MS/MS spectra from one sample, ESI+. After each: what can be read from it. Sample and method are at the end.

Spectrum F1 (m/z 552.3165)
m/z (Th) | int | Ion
124.039 | 999 | 
313.179 | 859 | C20H25O3+
119.086 | 551 | C9H11+
235.148 | 340 | C18H19+
155.070 | 234 | C8H11O3+
295.169 | 220 | C20H23O2+
197.132 | 206 | C15H17+
67.055 | 196 | C5H7+
220.124 | 172 | C17H16+•
159.117 | 161 | C12H15+
173.132 | 148 | C13H17+
141.055 | 141 | C7H9O3+
157.101 | 136 | C12H13+
253.158 | 133 | C18H21O+
171.117 | 132 | C13H15+
81.070 | 125 | C6H9+
225.164 | 125 | C17H21+
169.101 | 119 | C13H13+
183.117 | 118 | C14H15+
331.190 | 116 | C20H27O4+
97.029 | 112 | C5H5O2+
211.148 | 109 | C16H19+
271.169 | 100 | C18H23O2+
131.085 | 99 | C10H11+
105.070 | 96 | C8H9+
209.132 | 91 | C16H17+
133.101 | 88 | C10H13+
249.163 | 87 | C19H21+
552.317 | 85 | precursor
95.050 | 83 | C6H7O+
185.132 | 81 | C14H17+
143.086 | 79 | C11H11+
93.070 | 78 | C7H9+
145.101 | 74 | C11H13+
195.117 | 73 | C15H15+
91.055 | 71 | C7H7+
Composition C29H46NO9+; not identified further. (p = 1.00). Collision energy 27.5.

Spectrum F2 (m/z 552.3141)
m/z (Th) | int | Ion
86.097 | 999 | C5H12N+
156.077 | 685 | C6H10N3O2+
110.072 | 625 | C5H8N3+
552.314 | 265 | precursor
284.160 | 218 | C13H22N3O4+
269.161 | 172 | 
143.118 | 93 | C7H15N2O+
114.055 | 92 | C5H8NO2+
69.071 | 91 | C5H9+
256.166 | 85 | C12H22N3O3+
83.061 | 40 | C4H7N2+
C25H42N7O7+; most likely C25H41N7O7 as [M+H]+. No structure assigned. (p = 0.99). Collision energy 27.5.

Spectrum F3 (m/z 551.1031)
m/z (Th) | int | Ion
303.049 | 999 | C15H11O7+
Composition C24H23O15+; not identified further. Class: Flavonoids. (p = 1.00). Collision energy 27.5.

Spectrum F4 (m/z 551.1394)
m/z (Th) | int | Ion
183.029 | 999 | C8H7O5+
303.086 | 916 | C16H15O6+
168.005 | 303 | C7H4O5+•
186.016 | 169 | C7H6O6+•
147.044 | 131 | C9H7O2+
201.039 | 117 | C8H9O6+
85.029 | 107 | C4H5O2+
127.039 | 74 | C6H7O3+
225.039 | 73 | C10H9O6+
109.029 | 51 | C6H5O2+
81.034 | 47 | C5H5O+
69.034 | 44 | C4H5O+
97.029 | 41 | C5H5O2+
159.029 | 41 | C6H7O5+
C25H27O14+; most likely C25H26O14 as [M+H]+. No structure assigned. (p = 0.98). Collision energy 27.5.

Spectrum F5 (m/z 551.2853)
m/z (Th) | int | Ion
303.050 | 999 | C15H11O7+
285.221 | 727 | C20H29O+
127.039 | 620 | C6H7O3+
85.029 | 618 | C4H5O2+
105.070 | 431 | C8H9+
69.034 | 426 | C4H5O+
95.086 | 397 | C7H11+
107.086 | 372 | C8H11+
81.071 | 367 | C6H9+
81.034 | 363 | C5H5O+
133.101 | 356 | C10H13+
267.211 | 342 | C20H27+
119.086 | 340 | C9H11+
109.029 | 324 | C6H5O2+
93.070 | 318 | C7H9+
173.132 | 307 | C13H17+
159.117 | 303 | C12H15+
121.101 | 292 | C9H13+
533.275 | 287 | C29H41O9+ (H2O lost)
145.101 | 281 | C11H13+
109.102 | 261 | C8H13+
303.232 | 260 | C20H31O2+
87.008 | 231 | C3H3O3+
147.117 | 221 | C11H15+
187.148 | 209 | C14H19+
157.101 | 204 | C12H13+
161.132 | 198 | C12H17+
91.055 | 195 | C7H7+
105.019 | 193 | C3H5O4+
67.055 | 191 | C5H7+
185.133 | 190 | C14H17+
79.055 | 186 | C6H7+
97.029 | 181 | C5H5O2+
199.148 | 177 | C15H19+
135.117 | 168 | C10H15+
131.086 | 166 | C10H11+
Composition C29H43O10+; not identified further. (p = 0.99). Collision energy 27.5.

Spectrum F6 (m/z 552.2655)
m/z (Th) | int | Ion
81.071 | 999 | C6H9+
97.029 | 600 | C5H5O2+
201.039 | 264 | C8H9O6+
137.132 | 191 | C10H17+
87.008 | 170 | 
95.086 | 153 | C7H11+
79.055 | 96 | C6H7+
105.019 | 95 | 
219.050 | 92 | C8H11O7+
345.081 | 83 | 
85.029 | 51 | C4H5O2+
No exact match. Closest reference: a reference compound, CC(C)=CCCC(C)=CCOC1OC(COC2OCC(O)(CO)C2O)C(O)C(O)C1O ([M+NH4]+ 466.2647), shifted by +86.0004 (+C3H2O3). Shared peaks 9, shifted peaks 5. So [M+NH4]+ of C24H38O13. The formula is firmer than the structure. Collision energy 27.5.

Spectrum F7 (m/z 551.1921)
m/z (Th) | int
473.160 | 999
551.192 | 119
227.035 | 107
Unassigned. Collision energy 27.5.

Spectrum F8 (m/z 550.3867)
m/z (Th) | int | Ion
184.073 | 999 | C5H15NO4P+
104.107 | 946 | C5H14NO+
86.097 | 488 | C5H12N+
125.000 | 311 | C2H6O4P+
550.386 | 308 | precursor
60.082 | 179 | C3H10N+
71.074 | 82 | 
532.374 | 69 | 
98.985 | 46 | H4O4P+
lysophosphatidylcholine; LPC 20:1; C28H56NO7P; [M+H]+. Collision energy 27.5.

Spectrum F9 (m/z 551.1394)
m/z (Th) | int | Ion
183.029 | 999 | C8H7O5+
303.086 | 916 | C16H15O6+
168.005 | 303 | C7H4O5+•
186.016 | 169 | C7H6O6+•
147.044 | 131 | C9H7O2+
201.039 | 117 | C8H9O6+
85.029 | 107 | C4H5O2+
127.039 | 74 | C6H7O3+
225.039 | 73 | C10H9O6+
109.029 | 51 | C6H5O2+
81.034 | 47 | C5H5O+
69.034 | 44 | C4H5O+
97.029 | 41 | C5H5O2+
159.029 | 41 | C6H7O5+
C25H27O14+; most likely C25H26O14 as [M+H]+. No structure assigned. Class: Flavonoids. (p = 0.98). Collision energy 27.5.

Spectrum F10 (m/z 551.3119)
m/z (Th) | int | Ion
124.039 | 999 | C6H6NO2+
87.045 | 64 | C4H7O2+
81.071 | 62 | C6H9+
95.086 | 62 | C7H11+
533.299 | 62 | 
105.070 | 59 | C8H9+
107.086 | 58 | C8H11+
93.070 | 55 | C7H9+
119.086 | 55 | C9H11+
121.101 | 54 | C9H13+
106.029 | 51 | C6H4NO+
515.291 | 49 | C32H39N2O4+ (2 H2O lost)
392.259 | 48 | C26H34NO2+
79.055 | 42 | C6H7+
Best ion formula, uncertain: C32H43N2O6+. (p = 0.78). Collision energy 27.5.

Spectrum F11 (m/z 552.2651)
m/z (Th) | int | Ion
81.071 | 999 | C6H9+
97.029 | 588 | C5H5O2+
201.039 | 288 | C8H9O6+
137.133 | 189 | C10H17+
87.008 | 167 | C3H3O3+
95.086 | 159 | C7H11+
219.050 | 98 | C8H11O7+
105.019 | 83 | C3H5O4+
345.082 | 78 | 
79.055 | 75 | C6H7+
89.060 | 55 | C4H9O2+
85.029 | 53 | C4H5O2+
C24H42NO13+; most likely C24H38O13 as [M+NH4]+. No structure assigned. (p = 0.99). Collision energy 27.5.

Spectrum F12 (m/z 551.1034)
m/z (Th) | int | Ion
303.050 | 999 | C15H11O7+
169.013 | 276 | C7H5O5+
551.103 | 50 | precursor
107.050 | 48 | C7H7O+
Composition C24H23O15+; not identified further. (p = 0.99). Collision energy 27.5.
Candidates, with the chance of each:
Quercetin 3-O-malonylglucoside, O=C(O)CC(=O)OCC1OC(Oc2c(-c3ccc(O)c(O)c3)oc3cc(O)cc(O)c3c2=O)C(O)C(O)C1O as [M+H]+ 5%
delphinidin 3-O-(6''-O-malonyl)-glucoside, O=C(O)CC(=O)OCC1OC(Oc2cc3c(O)cc(O)cc3[o+]c2-c2cc(O)c(O)c(O)c2)C(O)C(O)C1O as [M]+ 5%
O=C(O)CC(=O)OCC1OC(Oc2cc(O)c3c(=O)c(O)c(-c4ccc(O)cc4)oc3c2O)C(O)C(O)C1O as [M+H]+ (in silico) 4%
other 86%

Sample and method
Species named by the depositors: Scutellaria barbata
MS platform: Q Exactive
Title: Reference metabolome of Scutellaria barbata, several tissues, redundant spectra removed
